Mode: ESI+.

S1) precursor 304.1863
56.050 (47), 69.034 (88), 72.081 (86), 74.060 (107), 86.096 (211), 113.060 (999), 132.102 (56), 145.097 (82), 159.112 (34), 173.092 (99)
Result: Likely formula C13H25N3O5 ([M+H]+, ion C13H26N3O5+). Eluted at 104 s.
Candidates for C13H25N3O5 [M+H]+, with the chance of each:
  Thr-Ala-Ile, CCC(C)C(NC(=O)C(C)NC(=O)C(N)C(C)O)C(=O)O: 23%
  Ala-Thr-Ile, CCC(C)C(NC(=O)C(NC(=O)C(C)N)C(C)O)C(=O)O: 3%
  not listed: 74%
Annotated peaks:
  56.050 C3H6N+
  69.034 C4H5O+
  72.081 C4H10N+
  74.060 C3H8NO+
  86.096 C5H12N+
  113.060 C6H9O2+
  132.102 C6H14NO2+
  145.097 C6H13N2O2+
  173.092 C7H13N2O3+

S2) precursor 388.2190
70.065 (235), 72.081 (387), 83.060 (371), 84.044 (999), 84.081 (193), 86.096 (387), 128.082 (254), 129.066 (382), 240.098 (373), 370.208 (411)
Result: Likely formula C16H29N5O6 ([M+H]+, ion C16H30N5O6+). Eluted at 113 s.
Candidates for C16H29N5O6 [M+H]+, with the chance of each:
  Gln-Gln-Leu, CC(C)CC(NC(=O)C(CCC(N)=O)NC(=O)C(N)CCC(N)=O)C(=O)O: 43%
  Gln-Gln-Ile, CCC(C)C(NC(=O)C(CCC(N)=O)NC(=O)C(N)CCC(N)=O)C(=O)O: 10%
  not listed: 47%
Annotated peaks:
  70.065 C4H8N+
  72.081 C4H10N+
  83.060 C4H7N2+
  84.044 C4H6NO+
  84.081 C5H10N+
  86.096 C5H12N+
  128.082 C5H10N3O+
  129.066 C5H9N2O2+
  240.098 C10H14N3O4+
  370.208 C16H28N5O5+ loss of H2O

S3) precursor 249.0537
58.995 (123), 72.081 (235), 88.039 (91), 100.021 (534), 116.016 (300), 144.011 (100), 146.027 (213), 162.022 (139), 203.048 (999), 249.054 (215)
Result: Likely formula C8H12N2O5S ([M+H]+, ion C8H13N2O5S+). Eluted at 113 s.
Candidates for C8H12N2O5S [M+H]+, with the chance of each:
  CC1(C(=O)O)NC(C(=O)NCC(=O)O)CS1 (in silico): 8%
  O=C(O)CNC(=O)C1CSCC(C(=O)O)N1 (in silico): 6%
  not listed: 86%
Annotated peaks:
  58.995 C2H3S+
  72.081 C4H10N+
  88.039 C3H6NO2+
  100.021 C4H6NS+
  116.016 C4H6NOS+
  144.011 C5H6NO2S+
  146.027 C5H8NO2S+
  162.022 C5H8NO3S+ loss of C3H5NO2
  203.048 C7H11N2O3S+ loss of CH2O2
  249.054 C8H13N2O5S+ (precursor)

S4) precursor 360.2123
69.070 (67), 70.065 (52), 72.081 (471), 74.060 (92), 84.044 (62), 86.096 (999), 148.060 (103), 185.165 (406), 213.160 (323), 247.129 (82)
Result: Likely formula C16H29N3O6 ([M+H]+, ion C16H30N3O6+). Class: Polypeptides. Eluted at 116 s.
Candidates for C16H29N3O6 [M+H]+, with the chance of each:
  Ile-Val-Glu, CCC(C)C(N)C(=O)NC(C(=O)NC(CCC(=O)O)C(=O)O)C(C)C: 48%
  Leu-Val-Glu, CC(C)CC(N)C(=O)NC(C(=O)NC(CCC(=O)O)C(=O)O)C(C)C: 6%
  Val-Ile-Glu, CCC(C)C(NC(=O)C(N)C(C)C)C(=O)NC(CCC(=O)O)C(=O)O: 4%
  not listed: 42%
Annotated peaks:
  69.070 C5H9+
  70.065 C4H8N+
  72.081 C4H10N+
  74.060 C3H8NO+
  84.044 C4H6NO+
  86.096 C5H12N+
  148.060 C5H10NO4+
  185.165 C10H21N2O+
  213.160 C11H21N2O2+
  247.129 C10H19N2O5+

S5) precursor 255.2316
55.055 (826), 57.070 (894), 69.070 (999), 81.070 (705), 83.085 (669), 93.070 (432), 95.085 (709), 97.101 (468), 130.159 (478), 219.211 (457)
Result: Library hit: 16-hydroxypalmitic acid; C16H32O3; [M+H-H2O]+; O=C(O)CCCCCCCCCCCCCCCO. In shorthand, FA 16:0;O. Branching and double-bond position are not determined by this spectrum. Eluted at 116 s.
Annotated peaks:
  55.055 C4H7+
  57.070 C4H9+
  69.070 C5H9+
  81.070 C6H9+
  83.085 C6H11+
  93.070 C7H9+
  95.085 C7H11+
  97.101 C7H13+
  219.211 C16H27+ loss of 2 H2O

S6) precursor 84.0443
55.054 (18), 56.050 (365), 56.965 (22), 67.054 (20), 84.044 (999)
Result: The ion is C4H6NO+. May be an in-source fragment. Eluted at 117 s.
Annotated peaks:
  56.050 C3H6N+ loss of CO
  84.044 C4H6NO+ (precursor)

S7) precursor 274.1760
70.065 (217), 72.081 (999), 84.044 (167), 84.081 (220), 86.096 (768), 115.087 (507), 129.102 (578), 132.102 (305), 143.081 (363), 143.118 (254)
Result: Likely formula C12H23N3O4 ([M+H]+, ion C12H24N3O4+). Eluted at 119 s.
Candidates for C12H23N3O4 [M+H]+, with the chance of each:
  Ala-Ala-Ile, CCC(C)C(NC(=O)C(C)NC(=O)C(C)N)C(=O)O: 12%
  Gly-Val-Val, CC(C)C(NC(=O)C(NC(=O)CN)C(C)C)C(=O)O: 12%
  not listed: 76%
Annotated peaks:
  70.065 C4H8N+
  72.081 C4H10N+
  84.044 C4H6NO+
  84.081 C5H10N+
  86.096 C5H12N+
  115.087 C5H11N2O+
  129.102 C6H13N2O+
  132.102 C6H14NO2+
  143.081 C6H11N2O2+
  143.118 C7H15N2O+

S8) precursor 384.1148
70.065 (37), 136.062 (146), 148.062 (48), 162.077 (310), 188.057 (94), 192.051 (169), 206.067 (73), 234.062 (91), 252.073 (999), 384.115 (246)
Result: Putatively S-N6-succinyladenosine (C14H17N5O8, [M+H]+): O=C(O)CC(Nc1ncnc2c1ncn2C1OC(CO)C(O)C1O)C(=O)O. Eluted at 120 s.
Annotated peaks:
  136.062 C5H6N5+ protonated adenine
  148.062 C6H6N5+
  162.077 C7H8N5+
  188.057 C8H6N5O+
  192.051 C7H6N5O2+
  252.073 C9H10N5O4+
  384.115 C14H18N5O8+ (precursor)

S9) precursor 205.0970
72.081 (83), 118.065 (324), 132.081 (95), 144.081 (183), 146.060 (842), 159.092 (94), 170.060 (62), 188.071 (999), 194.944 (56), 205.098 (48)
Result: C11H12N2O2, seen as [M+H]+. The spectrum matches Tryptophan, NC(Cc1c[nH]c2ccccc12)C(=O)O (MSI level 2). Eluted at 123 s.
Annotated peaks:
  118.065 C8H8N+ loss of C3H5NO2
  132.081 C9H10N+ loss of C2H3NO2
  144.081 C10H10N+ loss of CH3NO2
  146.060 C9H8NO+ loss of C2H5NO
  159.092 C10H11N2+ tryptophan immonium
  170.060 C11H8NO+ loss of H2O + NH3
  188.071 C11H10NO2+ loss of NH3
  205.098 C11H13N2O2+ (precursor)

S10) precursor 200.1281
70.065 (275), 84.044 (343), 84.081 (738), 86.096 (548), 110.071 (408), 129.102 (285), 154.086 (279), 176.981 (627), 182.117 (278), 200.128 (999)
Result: The ion is C10H18NO3+. Eluted at 126 s.
Annotated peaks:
  70.065 C4H8N+
  84.044 C4H6NO+
  84.081 C5H10N+
  86.096 C5H12N+
  154.086 C8H12NO2+ loss of C2H6O
  182.117 C10H16NO2+ loss of H2O
  200.128 C10H18NO3+ (precursor)

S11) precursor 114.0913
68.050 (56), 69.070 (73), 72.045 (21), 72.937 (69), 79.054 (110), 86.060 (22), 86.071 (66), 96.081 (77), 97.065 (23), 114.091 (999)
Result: The ion is C6H12NO+. Eluted at 130 s.
Annotated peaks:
  68.050 C4H6N+ loss of C2H6O
  69.070 C5H9+ loss of CH3NO
  72.045 C3H6NO+ loss of C3H6
  79.054 C6H7+ loss of H2O + NH3
  86.060 C4H8NO+ loss of C2H4
  96.081 C6H10N+ loss of H2O
  97.065 C6H9O+ loss of NH3
  114.091 C6H12NO+ (precursor)

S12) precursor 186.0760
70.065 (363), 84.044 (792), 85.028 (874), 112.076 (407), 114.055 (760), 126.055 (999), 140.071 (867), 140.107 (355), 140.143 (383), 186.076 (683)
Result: The ion is C8H12NO4+. Eluted at 133 s.
Annotated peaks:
  70.065 C4H8N+
  84.044 C4H6NO+
  85.028 C4H5O2+
  112.076 C6H10NO+ loss of C2H2O3
  114.055 C5H8NO2+ loss of C3H4O2
  126.055 C6H8NO2+ loss of C2H4O2
  140.071 C7H10NO2+ loss of CH2O2
  186.076 C8H12NO4+ (precursor)

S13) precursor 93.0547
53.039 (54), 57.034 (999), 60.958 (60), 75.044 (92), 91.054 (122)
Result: Likely formula C3H8O3 ([M+H]+, ion C3H9O3+). Eluted at 136 s.
Candidates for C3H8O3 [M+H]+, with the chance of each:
  Glycerol, OCC(O)CO: 62%
  not listed: 38%
Annotated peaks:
  57.034 C3H5O+ loss of 2 H2O
  75.044 C3H7O2+ loss of H2O

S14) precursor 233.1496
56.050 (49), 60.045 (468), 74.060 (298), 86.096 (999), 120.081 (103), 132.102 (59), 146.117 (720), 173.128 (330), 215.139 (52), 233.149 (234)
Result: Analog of Ser-Ile (CCC(C)C(NC(=O)C(N)CO)C(=O)O); mass difference +14.0157, +CH2. Ion C10H21N2O4+, neutral C10H20N2O4. Most simply one more CH2 (methylated form or homolog), position undetermined. The scaffold is a hypothesis. Eluted at 143 s.
Annotated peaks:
  56.050 C3H6N+
  60.045 C2H6NO+
  74.060 C3H8NO+
  86.096 C5H12N+
  132.102 C6H14NO2+
  146.117 C7H16NO2+ loss of C3H5NO2
  173.128 C8H17N2O2+ loss of C2H4O2
  215.139 C10H19N2O3+ loss of H2O
  233.149 C10H21N2O4+ (precursor)

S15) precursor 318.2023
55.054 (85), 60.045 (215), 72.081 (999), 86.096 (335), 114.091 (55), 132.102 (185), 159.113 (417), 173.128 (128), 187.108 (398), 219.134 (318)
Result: Likely formula C14H27N3O5 ([M+H]+, ion C14H28N3O5+). Class: Polypeptides. Eluted at 143 s.
Candidates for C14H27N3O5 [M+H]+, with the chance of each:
  Val-Ser-Leu, CC(C)CC(NC(=O)C(CO)NC(=O)C(N)C(C)C)C(=O)O: 30%
  Val-Ser-Ile, CCC(C)C(NC(=O)C(CO)NC(=O)C(N)C(C)C)C(=O)O: 9%
  not listed: 61%
Annotated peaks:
  55.054 C4H7+
  60.045 C2H6NO+
  72.081 C4H10N+
  86.096 C5H12N+
  114.091 C6H12NO+
  132.102 C6H14NO2+
  159.113 C7H15N2O2+
  173.128 C8H17N2O2+
  187.108 C8H15N2O3+
  219.134 C9H19N2O4+ loss of C5H9NO

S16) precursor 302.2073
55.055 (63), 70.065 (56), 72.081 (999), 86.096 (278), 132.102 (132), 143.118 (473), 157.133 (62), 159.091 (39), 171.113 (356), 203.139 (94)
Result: Likely formula C14H27N3O4 ([M+H]+, ion C14H28N3O4+). Eluted at 144 s.
Candidates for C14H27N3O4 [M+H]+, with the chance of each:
  Ala-Val-Ile, CCC(C)C(NC(=O)C(NC(=O)C(C)N)C(C)C)C(=O)O: 18%
  Ala-Val-Leu, CC(C)CC(NC(=O)C(NC(=O)C(C)N)C(C)C)C(=O)O: 12%
  not listed: 70%
Annotated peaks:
  55.055 C4H7+
  70.065 C4H8N+
  72.081 C4H10N+
  86.096 C5H12N+
  132.102 C6H14NO2+
  143.118 C7H15N2O+
  157.133 C8H17N2O+
  171.113 C8H15N2O2+
  203.139 C9H19N2O3+ loss of C5H9NO

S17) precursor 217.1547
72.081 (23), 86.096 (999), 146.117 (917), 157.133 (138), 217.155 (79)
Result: Likely formula C10H20N2O3 ([M+H]+, ion C10H21N2O3+). Eluted at 144 s.
Annotated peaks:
  86.096 C5H12N+
  146.117 C7H16NO2+ loss of C3H5NO
  157.133 C8H17N2O+ loss of C2H4O2
  217.155 C10H21N2O3+ (precursor)

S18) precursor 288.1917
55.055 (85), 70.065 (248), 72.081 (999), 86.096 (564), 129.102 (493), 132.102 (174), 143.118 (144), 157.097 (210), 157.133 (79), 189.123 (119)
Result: Likely formula C13H25N3O4 ([M+H]+, ion C13H26N3O4+). Eluted at 144 s.
Candidates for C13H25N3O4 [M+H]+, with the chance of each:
  Gly-Ile-Val, CCC(C)C(NC(=O)CN)C(=O)NC(C(=O)O)C(C)C: 7%
  Gly-Val-Ile, CCC(C)C(NC(=O)C(NC(=O)CN)C(C)C)C(=O)O: 6%
  not listed: 87%
Annotated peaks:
  55.055 C4H7+
  70.065 C4H8N+
  72.081 C4H10N+
  86.096 C5H12N+
  129.102 C6H13N2O+
  132.102 C6H14NO2+
  143.118 C7H15N2O+
  157.097 C7H13N2O2+
  157.133 C8H17N2O+
  189.123 C8H17N2O3+ loss of C5H9NO

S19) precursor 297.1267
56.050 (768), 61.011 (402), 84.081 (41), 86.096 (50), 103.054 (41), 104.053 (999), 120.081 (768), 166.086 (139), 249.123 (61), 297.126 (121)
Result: [M+H]+ of H-Met-Phe-OH (C14H20N2O3S); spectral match. C(CSC)C(N)C(=O)NC(Cc1ccccc1)C(=O)O. Eluted at 145 s.
Annotated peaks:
  56.050 C3H6N+
  61.011 C2H5S+
  84.081 C5H10N+
  86.096 C5H12N+
  104.053 C4H10NS+
  120.081 C8H10N+ phenylalanine immonium
  166.086 C9H12NO2+
  249.123 C13H17N2O3+ loss of CH4S
  297.126 C14H21N2O3S+ (precursor)

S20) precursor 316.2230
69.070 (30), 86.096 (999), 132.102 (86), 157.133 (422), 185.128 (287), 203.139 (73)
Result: Likely formula C15H29N3O4 ([M+H]+, ion C15H30N3O4+). Eluted at 146 s.
Candidates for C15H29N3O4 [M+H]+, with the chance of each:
  Ala-Ile-Ile, CCC(C)C(NC(=O)C(NC(=O)C(C)N)C(C)CC)C(=O)O: 8%
  Ala-Ile-Leu, CCC(C)C(NC(=O)C(C)N)C(=O)NC(CC(C)C)C(=O)O: 6%
  Ala-Leu-Ile, CCC(C)C(NC(=O)C(CC(C)C)NC(=O)C(C)N)C(=O)O: 5%
  Ala-Leu-Leu, CC(C)CC(NC(=O)C(CC(C)C)NC(=O)C(C)N)C(=O)O: 3%
  not listed: 78%
Annotated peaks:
  86.096 C5H12N+
  132.102 C6H14NO2+
  157.133 C8H17N2O+
  185.128 C9H17N2O2+
  203.139 C9H19N2O3+

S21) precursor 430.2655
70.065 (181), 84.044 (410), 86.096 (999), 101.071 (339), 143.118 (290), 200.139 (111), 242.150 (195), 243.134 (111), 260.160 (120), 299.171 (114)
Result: Likely formula C19H35N5O6 ([M+H]+, ion C19H36N5O6+). Eluted at 146 s.
Annotated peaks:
  70.065 C4H8N+
  84.044 C4H6NO+
  86.096 C5H12N+
  101.071 C4H9N2O+
  143.118 C7H15N2O+
  200.139 C9H18N3O2+
  242.150 C11H20N3O3+
  243.134 C11H19N2O4+
  260.160 C11H22N3O4+
  299.171 C13H23N4O4+

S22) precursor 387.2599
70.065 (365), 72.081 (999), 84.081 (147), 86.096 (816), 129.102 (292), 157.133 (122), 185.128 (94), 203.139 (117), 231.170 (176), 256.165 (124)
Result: Likely formula C18H34N4O5 ([M+H]+, ion C18H35N4O5+). Eluted at 148 s.
Candidates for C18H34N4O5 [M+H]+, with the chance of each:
  CCC(C)C(NC(=O)C(NC(=O)C(NC(=O)CN)C(C)C)C(C)C)C(=O)O (in silico): 8%
  CC(C)CC(NC(=O)C(NC(=O)C(NC(=O)CN)C(C)C)C(C)C)C(=O)O (in silico): 3%
  not listed: 89%
Annotated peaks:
  70.065 C4H8N+
  72.081 C4H10N+
  84.081 C5H10N+
  86.096 C5H12N+
  129.102 C6H13N2O+
  157.133 C8H17N2O+
  185.128 C9H17N2O2+
  203.139 C9H19N2O3+
  231.170 C11H23N2O3+
  256.165 C12H22N3O3+

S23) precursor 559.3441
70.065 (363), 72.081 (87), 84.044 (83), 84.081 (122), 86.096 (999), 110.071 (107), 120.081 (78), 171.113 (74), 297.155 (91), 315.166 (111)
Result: Likely formula C25H46N6O8 ([M+H]+, ion C25H47N6O8+). Eluted at 148 s.
Annotated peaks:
  70.065 C4H8N+
  72.081 C4H10N+
  84.044 C4H6NO+
  84.081 C5H10N+
  86.096 C5H12N+
  110.071 C5H8N3+
  120.081 C8H10N+
  171.113 C8H15N2O2+
  297.155 C13H21N4O4+
  315.166 C13H23N4O5+

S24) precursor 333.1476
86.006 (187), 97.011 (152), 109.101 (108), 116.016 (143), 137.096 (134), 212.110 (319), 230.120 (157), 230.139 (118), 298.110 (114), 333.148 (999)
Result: Best ion formula, uncertain: C14H25N2O5S+. Eluted at 149 s.
Annotated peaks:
  86.006 C3H4NS+
  97.011 C5H5S+
  109.101 C8H13+
  116.016 C4H6NOS+
  137.096 C9H13O+
  212.110 C11H18NOS+
  230.120 C11H20NO2S+
  230.139 C11H20NO4+
  298.110 C14H20NO4S+ loss of H2O + NH3
  333.148 C14H25N2O5S+ (precursor)

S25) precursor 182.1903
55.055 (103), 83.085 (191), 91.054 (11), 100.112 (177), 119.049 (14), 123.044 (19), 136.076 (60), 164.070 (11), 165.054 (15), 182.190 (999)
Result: The ion is C12H24N+. Eluted at 149 s.
Annotated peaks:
  55.055 C4H7+
  83.085 C6H11+ loss of C6H13N
  100.112 C6H14N+ loss of C6H10
  182.190 C12H24N+ (precursor)

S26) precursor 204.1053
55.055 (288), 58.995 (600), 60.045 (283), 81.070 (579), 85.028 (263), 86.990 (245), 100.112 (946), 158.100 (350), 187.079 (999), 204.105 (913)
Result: The ion is C9H18NO2S+. Eluted at 151 s.
Annotated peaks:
  55.055 C4H7+
  58.995 C2H3S+
  60.045 C2H6NO+
  81.070 C6H9+
  85.028 C4H5O2+
  86.990 C3H3OS+
  100.112 C6H14N+
  158.100 C8H16NS+ loss of CH2O2
  187.079 C9H15O2S+ loss of NH3
  204.105 C9H18NO2S+ (precursor)

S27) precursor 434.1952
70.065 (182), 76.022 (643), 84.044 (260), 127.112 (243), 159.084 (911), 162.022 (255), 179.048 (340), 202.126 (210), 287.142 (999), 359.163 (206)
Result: Likely formula C18H31N3O7S ([M+H]+, ion C18H32N3O7S+). Eluted at 151 s.
Candidates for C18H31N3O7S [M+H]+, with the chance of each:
  CCCCCC(=O)CCSCC(NC(=O)CCC(N)C(=O)O)C(=O)NCC(=O)O (in silico): 21%
  not listed: 79%
Annotated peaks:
  70.065 C4H8N+
  76.022 C2H6NS+
  84.044 C4H6NO+
  127.112 C8H15O+
  159.084 C8H15OS+
  162.022 C5H8NO3S+
  202.126 C10H20NOS+
  287.142 C13H23N2O3S+
  359.163 C16H27N2O5S+ loss of C2H5NO2

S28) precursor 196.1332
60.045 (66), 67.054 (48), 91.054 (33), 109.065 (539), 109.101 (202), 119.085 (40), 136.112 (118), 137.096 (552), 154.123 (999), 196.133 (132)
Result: The ion is C11H18NO2+. Eluted at 151 s.
Annotated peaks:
  60.045 C2H6NO+
  67.054 C5H7+
  109.065 C7H9O+ loss of C4H9NO
  109.101 C8H13+ loss of C3H5NO2
  136.112 C9H14N+ loss of C2H4O2
  137.096 C9H13O+ loss of C2H5NO
  154.123 C9H16NO+ loss of C2H2O
  196.133 C11H18NO2+ (precursor)

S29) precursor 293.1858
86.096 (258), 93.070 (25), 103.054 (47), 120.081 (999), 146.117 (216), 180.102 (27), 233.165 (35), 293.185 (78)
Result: Likely formula C16H24N2O3 ([M+H]+, ion C16H25N2O3+). Eluted at 152 s.
Candidates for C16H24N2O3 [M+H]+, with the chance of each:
  COC(=O)C(CC(C)C)NC(=O)C(N)Cc1ccccc1: 46%
  COC(=O)C(Cc1ccccc1)NC(=O)C(N)CC(C)C: 7%
  CCC(C)C(NC(=O)C(N)Cc1ccccc1)C(=O)OC (in silico): 3%
  not listed: 44%
Annotated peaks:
  86.096 C5H12N+
  103.054 C8H7+
  120.081 C8H10N+
  146.117 C7H16NO2+
  293.185 C16H25N2O3+ (precursor)

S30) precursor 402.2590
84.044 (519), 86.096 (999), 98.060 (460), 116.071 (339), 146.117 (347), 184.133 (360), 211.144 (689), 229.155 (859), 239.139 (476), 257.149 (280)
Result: Likely formula C19H35N3O6 ([M+H]+, ion C19H36N3O6+). Class: Polypeptides. Eluted at 153 s.
Annotated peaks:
  84.044 C4H6NO+
  86.096 C5H12N+
  98.060 C5H8NO+
  116.071 C5H10NO2+
  146.117 C7H16NO2+
  184.133 C10H18NO2+
  211.144 C11H19N2O2+
  229.155 C11H21N2O3+
  239.139 C12H19N2O3+
  257.149 C12H21N2O4+

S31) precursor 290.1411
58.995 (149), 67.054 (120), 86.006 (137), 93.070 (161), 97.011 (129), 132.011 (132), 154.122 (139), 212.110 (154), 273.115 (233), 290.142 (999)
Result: Likely formula C13H23NO4S ([M+H]+, ion C13H24NO4S+). Class: Carboxylic acids and derivatives. Eluted at 154 s.
Candidates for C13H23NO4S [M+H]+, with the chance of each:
  COC(=O)CCCCCCCC1NC(C(=O)O)CS1 (in silico): 19%
  not listed: 81%
Annotated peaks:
  58.995 C2H3S+
  67.054 C5H7+
  86.006 C3H4NS+
  93.070 C7H9+
  97.011 C5H5S+
  132.011 C4H6NO2S+
  154.122 C9H16NO+
  212.110 C11H18NOS+ loss of C2H6O3
  273.115 C13H21O4S+ loss of NH3
  290.142 C13H24NO4S+ (precursor)

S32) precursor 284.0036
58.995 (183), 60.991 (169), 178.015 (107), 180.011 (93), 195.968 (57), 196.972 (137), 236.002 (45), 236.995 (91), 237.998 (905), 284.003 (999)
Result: No annotation. Eluted at 154 s.

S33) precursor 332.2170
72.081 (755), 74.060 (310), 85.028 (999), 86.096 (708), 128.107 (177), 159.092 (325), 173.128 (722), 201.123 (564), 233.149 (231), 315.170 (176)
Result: Likely formula C15H29N3O5 ([M+H]+, ion C15H30N3O5+). Eluted at 155 s.
Candidates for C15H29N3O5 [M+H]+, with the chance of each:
  Val-Thr-Ile, CCC(C)C(NC(=O)C(NC(=O)C(N)C(C)C)C(C)O)C(=O)O: 7%
  Ser-Ile-Leu, CCC(C)C(NC(=O)C(N)CO)C(=O)NC(CC(C)C)C(=O)O: 4%
  Thr-Val-Leu, CC(C)CC(NC(=O)C(NC(=O)C(N)C(C)O)C(C)C)C(=O)O: 3%
  not listed: 86%
Annotated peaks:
  72.081 C4H10N+
  74.060 C3H8NO+
  85.028 C4H5O2+
  86.096 C5H12N+
  128.107 C7H14NO+
  159.092 C10H11N2+
  173.128 C8H17N2O2+
  201.123 C9H17N2O3+
  233.149 C10H21N2O4+ loss of C5H9NO

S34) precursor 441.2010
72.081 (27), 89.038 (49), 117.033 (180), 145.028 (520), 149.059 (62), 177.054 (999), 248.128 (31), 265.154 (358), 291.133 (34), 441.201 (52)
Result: [M+H]+ of C24H28N2O6. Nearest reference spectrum Diferuloyl putrescine, COc1cc(C=CC(=O)NCCCCNC(=O)C=Cc2ccc(O)c(OC)c2)ccc1O; the fit is partial, so an isomer is as likely. Eluted at 156 s.
Annotated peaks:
  117.033 C8H5O+
  145.028 C9H5O2+
  149.059 C9H9O2+
  177.054 C10H9O3+
  248.128 C14H18NO3+
  265.154 C14H21N2O3+
  291.133 C15H19N2O4+
  441.201 C24H29N2O6+ (precursor)

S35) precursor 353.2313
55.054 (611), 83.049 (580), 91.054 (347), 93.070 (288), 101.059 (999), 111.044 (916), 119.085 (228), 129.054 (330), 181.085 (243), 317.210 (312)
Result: The ion is C20H33O5+. Eluted at 156 s.
Annotated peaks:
  55.054 C4H7+
  83.049 C5H7O+
  91.054 C7H7+
  93.070 C7H9+
  101.059 C5H9O2+
  111.044 C6H7O2+
  119.085 C9H11+
  129.054 C6H9O3+
  181.085 C10H13O3+
  317.210 C20H29O3+ loss of 2 H2O

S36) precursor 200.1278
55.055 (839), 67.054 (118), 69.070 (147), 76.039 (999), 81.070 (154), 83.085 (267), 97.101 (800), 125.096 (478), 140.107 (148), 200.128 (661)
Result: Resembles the [M+H-H2O]+ spectrum of 3-hydroxynonanoyl glycine (CCCCCCC(O)CC(=O)NCC(=O)O, m/z 214.1438); the precursor differs by -CH2. Ion formula C10H18NO3+. The scaffold is a hypothesis. Eluted at 156 s.
Annotated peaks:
  55.055 C4H7+
  67.054 C5H7+
  69.070 C5H9+
  76.039 C2H6NO2+
  81.070 C6H9+
  83.085 C6H11+
  97.101 C7H13+
  125.096 C8H13O+ loss of C2H5NO2
  200.128 C10H18NO3+ (precursor)

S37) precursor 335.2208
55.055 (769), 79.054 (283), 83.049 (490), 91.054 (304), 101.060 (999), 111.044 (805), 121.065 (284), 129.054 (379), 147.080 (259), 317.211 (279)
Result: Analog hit: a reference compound | CCC=CCC(O)C=CC1C(O)CC2OC(=CCCCC(=O)O)CC21 | [M+H]+ | delta -15.9949 | -O. Formula C20H30O4, [M+H]+. Suggests one oxygen fewer (a deoxy form). The scaffold is a hypothesis. Eluted at 156 s.
Annotated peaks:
  55.055 C4H7+
  79.054 C6H7+
  83.049 C5H7O+
  91.054 C7H7+
  101.060 C5H9O2+
  111.044 C6H7O2+
  121.065 C8H9O+
  129.054 C6H9O3+
  147.080 C10H11O+
  317.211 C20H29O3+ loss of H2O

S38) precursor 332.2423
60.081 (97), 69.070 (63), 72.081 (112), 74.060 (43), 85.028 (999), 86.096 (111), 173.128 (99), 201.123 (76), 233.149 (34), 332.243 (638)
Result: Lipid: CAR 10:0;O (C17H33NO5, [M+H]+). Eluted at 157 s.
Annotated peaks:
  60.081 C3H10N+
  69.070 C5H9+
  72.081 C4H10N+
  74.060 C3H8NO+
  85.028 C4H5O2+
  86.096 C5H12N+
  332.243 C17H34NO5+ (precursor)

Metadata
Species: Mus musculus
Instrument: Q Exactive
Preparation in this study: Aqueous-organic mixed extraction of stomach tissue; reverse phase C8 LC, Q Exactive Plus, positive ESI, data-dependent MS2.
This injection: method: C8 reverse phase, positive ESI, Q Exactive Plus, ddMS2; time: 89 days; stomach position: right; health: uninfected; material: stomach tissue
Dataset: Mice GIMap Stomach Positive
